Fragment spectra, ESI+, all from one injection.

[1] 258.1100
86.0965=6.02 "C5H12N+"; 104.1070=100.00 "C5H14NO+"; 124.9999=8.65 "C2H6O4P+";
184.0736=8.92 "C5H15NO4P+ loss of C3H6O2"; 258.1103=84.77 "C8H21NO6P+ precursor"
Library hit: Glycero-3-phosphocholine; C8H21NO6P; [M]+; C[N+](C)(C)CCOP(=O)(O)OCC(O)CO. Compound class: Lipids and lipid-like molecules / Glycerophospholipids.

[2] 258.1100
86.0964=6.98 "C5H12N+"; 104.1070=100.00 "C5H14NO+"; 124.9999=8.14 "C2H6O4P+";
184.0733=8.82 "C5H15NO4P+ loss of C3H6O2"; 258.1102=87.01 "C8H21NO6P+ precursor"
[M]+ of Glycero-3-phosphocholine (C8H21NO6P); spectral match. C[N+](C)(C)CCOP(=O)(O)OCC(O)CO. (Lipids and lipid-like molecules / Glycerophospholipids).

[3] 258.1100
86.0964=5.42 "C5H12N+"; 104.1070=100.00 "C5H14NO+"; 124.9999=8.99 "C2H6O4P+";
184.0735=7.55 "C5H15NO4P+ loss of C3H6O2"; 258.1103=82.86 "C8H21NO6P+ precursor"
Glycero-3-phosphocholine, C8H21NO6P, [M]+, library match (level 2). SMILES O=P(O)(OCC[N+](C)(C)C)OCC(O)CO. Class: Glycerophospholipids.

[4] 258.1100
86.0963=6.34 "C5H12N+"; 104.1070=100.00 "C5H14NO+"; 124.9999=8.67 "C2H6O4P+";
184.0733=8.92 "C5H15NO4P+ loss of C3H6O2"; 258.1103=88.53 "C8H21NO6P+ precursor"
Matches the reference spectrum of Glycero-3-phosphocholine. Formula C8H21NO6P, ion [M]+, structure C[N+](C)(C)CCOP(=O)(O)OCC(O)CO. (Lipids and lipid-like molecules / Glycerophospholipids).

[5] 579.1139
132.9873=20.80; 236.9984=100.00 "C7H10O5PS+"; 579.1139=23.28 "C19H32O16PS+ precursor"
Precursor ion composition C19H32O16PS+; no structure assigned.

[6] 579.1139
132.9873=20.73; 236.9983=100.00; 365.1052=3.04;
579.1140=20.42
Not annotated.

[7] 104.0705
43.0178=8.64 "C2H3O+ loss of C2H7NO"; 45.0335=27.96 "C2H5O+ loss of C2H5NO"; 58.0651=5.39 "C3H8N+ loss of CH2O2";
60.0808=72.76 "C3H10N+ loss of CO2"; 69.0335=20.92 "C4H5O+ loss of H2O + NH3"; 86.0600=36.50 "C4H8NO+ loss of H2O";
87.0440=100.00 "C4H7O2+ loss of NH3"; 104.0710=30.52 "C4H10NO2+ precursor"
Ion formula C4H10NO2+; adduct and structure open. Likely class: Carboxylic acids and derivatives.

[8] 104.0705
43.0178=9.84 "C2H3O+ loss of C2H7NO"; 45.0335=14.31 "C2H5O+ loss of C2H5NO"; 58.0651=5.29 "C3H8N+ loss of CH2O2";
60.0808=13.90 "C3H10N+ loss of CO2"; 69.0335=21.31 "C4H5O+ loss of H2O + NH3"; 86.0600=33.94 "C4H8NO+ loss of H2O";
87.0441=100.00 "C4H7O2+ loss of NH3"; 104.0707=30.87 "C4H10NO2+ precursor"
Ion formula C4H10NO2+; adduct and structure open.
